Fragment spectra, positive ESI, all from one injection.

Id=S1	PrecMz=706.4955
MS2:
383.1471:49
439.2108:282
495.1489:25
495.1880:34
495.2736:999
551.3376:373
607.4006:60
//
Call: No confident match or formula. Observed at 1075 s.

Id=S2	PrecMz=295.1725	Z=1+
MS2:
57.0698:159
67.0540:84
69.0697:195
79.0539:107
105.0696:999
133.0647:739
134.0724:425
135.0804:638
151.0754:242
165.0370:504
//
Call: Tentative composition C17H27O2S+. Observed at 986 s.
Fragment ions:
- m/z 165.0370 C9H9OS+
- m/z 151.0754 C9H11O2+
- m/z 135.0804 C9H11O+
- m/z 134.0724 C9H10O+•
- m/z 133.0647 C9H9O+
- m/z 105.0696 C8H9+
- m/z 79.0539 C6H7+
- m/z 69.0697 C5H9+
- m/z 67.0540 C5H7+
- m/z 57.0698 C4H9+

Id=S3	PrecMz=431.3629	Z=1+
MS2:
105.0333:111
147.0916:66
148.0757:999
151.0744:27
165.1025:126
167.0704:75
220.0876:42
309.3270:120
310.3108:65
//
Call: C27H47N2O2+; most likely C27H46N2O2 as [M+H]+. No structure assigned. Observed at 973 s.
Fragment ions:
- m/z 310.3108 C20H40NO+
- m/z 309.3270 C20H41N2+
- m/z 165.1025 C9H13N2O+
- m/z 148.0757 C9H10NO+
- m/z 147.0916 C9H11N2+
- m/z 105.0333 C7H5O+

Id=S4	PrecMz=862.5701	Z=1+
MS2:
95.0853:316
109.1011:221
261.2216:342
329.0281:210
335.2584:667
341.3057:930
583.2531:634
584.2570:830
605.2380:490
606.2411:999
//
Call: [M+NH4]+ of SQDG 18:0_18:3, C45H80O12S (rule-based lipid annotation). Observed at 964 s.
Fragment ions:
- m/z 341.3057 C21H41O3+
- m/z 335.2584 C21H35O3+
- m/z 261.2216 C18H29O+
- m/z 109.1011 C8H13+
- m/z 95.0853 C7H11+

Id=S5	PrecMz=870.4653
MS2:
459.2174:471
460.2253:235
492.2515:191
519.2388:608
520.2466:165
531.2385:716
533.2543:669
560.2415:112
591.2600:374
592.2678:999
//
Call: Unknown. Observed at 1051 s.

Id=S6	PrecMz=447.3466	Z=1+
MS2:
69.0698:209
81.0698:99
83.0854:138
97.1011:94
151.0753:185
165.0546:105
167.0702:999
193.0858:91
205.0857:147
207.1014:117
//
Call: The ion is C28H47O4+. Observed at 933 s.
Fragment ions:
- m/z 207.1014 C12H15O3+
- m/z 205.0857 C12H13O3+
- m/z 193.0858 C11H13O3+
- m/z 167.0702 C9H11O3+
- m/z 165.0546 C9H9O3+
- m/z 151.0753 C9H11O2+
- m/z 97.1011 C7H13+
- m/z 83.0854 C6H11+
- m/z 81.0698 C6H9+
- m/z 69.0698 C5H9+

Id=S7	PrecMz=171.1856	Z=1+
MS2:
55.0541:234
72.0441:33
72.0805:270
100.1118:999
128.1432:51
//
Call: The ion is C10H23N2+. Observed at 1091 s.
Fragment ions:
- m/z 128.1432 C8H18N+
- m/z 100.1118 C6H14N+
- m/z 72.0805 C4H10N+
- m/z 55.0541 C4H7+

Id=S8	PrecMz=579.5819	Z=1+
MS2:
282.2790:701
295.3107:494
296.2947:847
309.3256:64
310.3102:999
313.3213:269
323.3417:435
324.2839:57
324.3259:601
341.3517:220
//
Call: C37H75N2O2+; most likely C37H74N2O2 as [M+H]+. No structure assigned. Observed at 1017 s.
Fragment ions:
- m/z 341.3517 C21H45N2O+
- m/z 324.3259 C21H42NO+
- m/z 323.3417 C21H43N2+
- m/z 313.3213 C19H41N2O+
- m/z 310.3102 C20H40NO+
- m/z 309.3256 C20H41N2+
- m/z 296.2947 C19H38NO+
- m/z 295.3107 C19H39N2+
- m/z 282.2790 C18H36NO+

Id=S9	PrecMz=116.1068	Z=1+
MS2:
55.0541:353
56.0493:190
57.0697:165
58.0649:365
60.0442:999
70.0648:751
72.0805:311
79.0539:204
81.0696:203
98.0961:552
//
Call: The ion is C6H14NO+. Observed at 1094 s.
Fragment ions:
- m/z 98.0961 C6H12N+
- m/z 81.0696 C6H9+
- m/z 72.0805 C4H10N+
- m/z 70.0648 C4H8N+
- m/z 60.0442 C2H6NO+
- m/z 58.0649 C3H8N+
- m/z 57.0697 C4H9+
- m/z 56.0493 C3H6N+
- m/z 55.0541 C4H7+

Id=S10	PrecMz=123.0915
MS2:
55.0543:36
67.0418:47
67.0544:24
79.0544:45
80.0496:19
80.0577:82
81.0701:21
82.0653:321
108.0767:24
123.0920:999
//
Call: No confident match or formula. Observed at 1081 s.

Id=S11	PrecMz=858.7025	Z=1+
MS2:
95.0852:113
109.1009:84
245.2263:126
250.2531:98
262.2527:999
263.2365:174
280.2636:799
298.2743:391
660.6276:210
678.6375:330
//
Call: C49H96NO10+; most likely C49H95NO10 as [M+H]+. No structure assigned. Likely class: Sphingolipids. Observed at 964 s.
Fragment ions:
- m/z 678.6375 C43H84NO4+
- m/z 660.6276 C43H82NO3+
- m/z 298.2743 C18H36NO2+
- m/z 280.2636 C18H34NO+
- m/z 263.2365 C18H31O+
- m/z 262.2527 C18H32N+
- m/z 250.2531 C17H32N+
- m/z 245.2263 C18H29+
- m/z 109.1009 C8H13+
- m/z 95.0852 C7H11+

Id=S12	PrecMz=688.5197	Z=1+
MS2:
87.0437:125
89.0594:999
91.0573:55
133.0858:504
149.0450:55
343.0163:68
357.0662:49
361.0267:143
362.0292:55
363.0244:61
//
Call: C34H74NO12+; most likely C34H70O12 as [M+NH4]+. No structure assigned. Observed at 1017 s.
Fragment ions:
- m/z 149.0450 C5H9O5+
- m/z 133.0858 C6H13O3+
- m/z 89.0594 C4H9O2+
- m/z 87.0437 C4H7O2+
Possible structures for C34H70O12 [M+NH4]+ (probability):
- CCCCCCCCCCCCOCCOCCOCCOCCOCCOCCOCCOCCOCCOCCOCCO, p=50%
- other, p=50%

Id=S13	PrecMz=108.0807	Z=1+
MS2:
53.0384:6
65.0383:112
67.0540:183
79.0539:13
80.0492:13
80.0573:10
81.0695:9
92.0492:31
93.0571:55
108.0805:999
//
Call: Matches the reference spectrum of 2,6-Dimethylpyridine. Formula C7H9N, ion [M+H]+, structure Cc1cccc(C)n1. Could also be 3,5-Dimethylpyridine (Cc1cncc(C)c1). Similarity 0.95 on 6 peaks. Observed at 944 s.
Fragment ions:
- m/z 108.0805 C7H10N+ precursor
- m/z 93.0571 C6H7N+•
- m/z 92.0492 C6H6N+
- m/z 80.0492 C5H6N+
- m/z 79.0539 C6H7+
- m/z 67.0540 C5H7+
- m/z 65.0383 C5H5+

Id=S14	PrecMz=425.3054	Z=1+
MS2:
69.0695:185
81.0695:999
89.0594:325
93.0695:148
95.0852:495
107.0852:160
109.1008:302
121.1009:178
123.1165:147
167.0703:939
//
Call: C28H41O3+; most likely C28H40O3 as [M+H]+. No structure assigned. Observed at 988 s.
Fragment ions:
- m/z 167.0703 C9H11O3+
- m/z 123.1165 C9H15+
- m/z 121.1009 C9H13+
- m/z 109.1008 C8H13+
- m/z 107.0852 C8H11+
- m/z 95.0852 C7H11+
- m/z 93.0695 C7H9+
- m/z 81.0695 C6H9+
- m/z 69.0695 C5H9+
Possible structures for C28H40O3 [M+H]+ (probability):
- COC1=CC(=O)C(C)=C(CC=C(C)CCC=C(C)CCC=C(C)CCC=C(C)C)C1=O, p=45%
- COC1=CC(=O)C(CC=C(C)CCC=C(C)CCC=C(C)CCC=C(C)C)=C(C)C1=O (in silico), p=3%
- other, p=52%

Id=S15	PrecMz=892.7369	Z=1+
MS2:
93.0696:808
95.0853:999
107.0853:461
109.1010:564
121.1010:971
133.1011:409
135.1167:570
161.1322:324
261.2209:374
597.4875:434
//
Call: Lipid: TG 54:8 (C57H94O6, [M+NH4]+). Sum composition; the individual chains are not resolved. Observed at 1010 s.
Fragment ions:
- m/z 597.4875 C39H65O4+
- m/z 261.2209 C18H29O+
- m/z 161.1322 C12H17+
- m/z 135.1167 C10H15+
- m/z 133.1011 C10H13+
- m/z 121.1010 C9H13+
- m/z 109.1010 C8H13+
- m/z 107.0853 C8H11+
- m/z 95.0853 C7H11+
- m/z 93.0696 C7H9+

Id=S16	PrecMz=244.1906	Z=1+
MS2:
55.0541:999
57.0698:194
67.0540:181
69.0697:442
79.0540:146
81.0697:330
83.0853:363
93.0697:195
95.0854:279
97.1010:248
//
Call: The ion is C13H26NO3+. Observed at 925 s.
Fragment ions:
- m/z 97.1010 C7H13+
- m/z 95.0854 C7H11+
- m/z 93.0697 C7H9+
- m/z 83.0853 C6H11+
- m/z 81.0697 C6H9+
- m/z 79.0540 C6H7+
- m/z 69.0697 C5H9+
- m/z 67.0540 C5H7+
- m/z 57.0698 C4H9+
- m/z 55.0541 C4H7+

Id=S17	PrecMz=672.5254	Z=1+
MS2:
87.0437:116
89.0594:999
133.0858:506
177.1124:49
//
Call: C34H74NO11+; most likely C34H70O11 as [M+NH4]+. No structure assigned. Likely class: Organooxygen compounds. Observed at 926 s.
Fragment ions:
- m/z 177.1124 C8H17O4+
- m/z 133.0858 C6H13O3+
- m/z 89.0594 C4H9O2+
- m/z 87.0437 C4H7O2+
Possible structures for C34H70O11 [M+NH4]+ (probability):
- CCCCCCCCCCCCCCOCCOCCOCCOCCOCCOCCOCCOCCOCCOCCO, p=28%
- CCCCCCCCCCCCC(C)OCCOCCOCCOCCOCCOCCOCCOCCOCCOCCO (in silico), p=5%
- other, p=67%

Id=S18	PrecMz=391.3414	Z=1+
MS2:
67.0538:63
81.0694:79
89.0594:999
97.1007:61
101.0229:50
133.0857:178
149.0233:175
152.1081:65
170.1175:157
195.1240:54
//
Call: C22H47O5+; most likely C22H46O5 as [M+H]+. No structure assigned. Observed at 971 s.
Fragment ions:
- m/z 101.0229 C4H5O3+
- m/z 97.1007 C7H13+
- m/z 81.0694 C6H9+
- m/z 67.0538 C5H7+
Possible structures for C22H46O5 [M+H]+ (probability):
- 2-[2-[2-(2-tetradecoxyethoxy)ethoxy]ethoxy]ethanol, CCCCCCCCCCCCCCOCCOCCOCCOCCO, p=48%
- CCCCCCCCCCC(C)CCOCCOCCOCCOCCO (in silico), p=3%
- other, p=49%

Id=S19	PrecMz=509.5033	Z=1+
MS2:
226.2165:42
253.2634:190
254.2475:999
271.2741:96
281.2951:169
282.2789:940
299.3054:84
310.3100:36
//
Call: C32H65N2O2+; most likely C32H64N2O2 as [M+H]+. No structure assigned. Observed at 1023 s.
Fragment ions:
- m/z 299.3054 C18H39N2O+
- m/z 282.2789 C18H36NO+
- m/z 281.2951 C18H37N2+
- m/z 271.2741 C16H35N2O+
- m/z 254.2475 C16H32NO+
- m/z 253.2634 C16H33N2+
- m/z 226.2165 C14H28NO+
Possible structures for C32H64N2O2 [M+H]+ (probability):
- N-[2-(tetradecanoylamino)ethyl]hexadecanamide, CCCCCCCCCCCCCCCC(=O)NCCNC(=O)CCCCCCCCCCCCC, p=50%
- other, p=50%

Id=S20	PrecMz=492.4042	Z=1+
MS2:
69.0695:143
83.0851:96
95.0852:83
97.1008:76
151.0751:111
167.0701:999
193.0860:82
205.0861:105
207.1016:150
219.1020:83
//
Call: C30H54NO4+; most likely C30H50O4 as [M+NH4]+. No structure assigned. Observed at 933 s.
Fragment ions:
- m/z 219.1020 C13H15O3+
- m/z 207.1016 C12H15O3+
- m/z 205.0861 C12H13O3+
- m/z 193.0860 C11H13O3+
- m/z 167.0701 C9H11O3+
- m/z 151.0751 C9H11O2+
- m/z 97.1008 C7H13+
- m/z 95.0852 C7H11+
- m/z 83.0851 C6H11+
- m/z 69.0695 C5H9+

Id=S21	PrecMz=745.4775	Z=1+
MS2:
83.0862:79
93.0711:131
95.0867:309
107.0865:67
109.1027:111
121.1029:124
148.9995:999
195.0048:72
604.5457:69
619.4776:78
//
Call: The ion is C41H71NaO8P+. This ion alone may not settle the call. Observed at 953 s.
Fragment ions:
- m/z 83.0862 C6H11+

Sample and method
Species: Piper
Mass spectrometer: Orbitrap ID-X
Preparation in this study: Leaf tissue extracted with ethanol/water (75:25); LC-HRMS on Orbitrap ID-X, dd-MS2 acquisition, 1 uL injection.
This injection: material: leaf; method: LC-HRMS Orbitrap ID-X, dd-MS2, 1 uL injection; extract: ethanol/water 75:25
Data set: Piper Plants LC-HRMS Screening
